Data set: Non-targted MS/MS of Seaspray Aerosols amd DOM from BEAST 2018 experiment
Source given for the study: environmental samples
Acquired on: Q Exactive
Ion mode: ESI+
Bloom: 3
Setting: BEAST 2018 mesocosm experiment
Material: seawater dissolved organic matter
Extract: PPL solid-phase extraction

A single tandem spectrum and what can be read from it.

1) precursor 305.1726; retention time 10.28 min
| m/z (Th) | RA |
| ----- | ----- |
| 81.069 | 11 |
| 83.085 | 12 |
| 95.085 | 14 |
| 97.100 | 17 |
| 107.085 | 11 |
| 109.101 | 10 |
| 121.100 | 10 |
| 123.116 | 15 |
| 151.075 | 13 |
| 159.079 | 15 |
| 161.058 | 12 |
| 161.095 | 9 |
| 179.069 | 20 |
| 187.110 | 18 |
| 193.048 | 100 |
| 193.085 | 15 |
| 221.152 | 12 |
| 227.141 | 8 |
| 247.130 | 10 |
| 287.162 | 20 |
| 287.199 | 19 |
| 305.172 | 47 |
The ion is C18H25O4+.
Fragment ions: 81.069: C6H9+; 83.085: C6H11+; 95.085: C7H11+; 97.100: C7H13+; 107.085: C8H11+; 109.101: C8H13+; 121.100: C9H13+; 123.116: C9H15+; 151.075: C9H11O2+; 159.079: C11H11O+; 161.058: C10H9O2+; 161.095: C11H13O+; 179.069: C10H11O3+; 187.110: C13H15O+; 193.048: C10H9O4+; 193.085: C11H13O3+; 221.152: C14H21O2+; 227.141: C16H19O+; 247.130: C15H19O3+; 287.162: C18H23O3+; 305.172: precursor
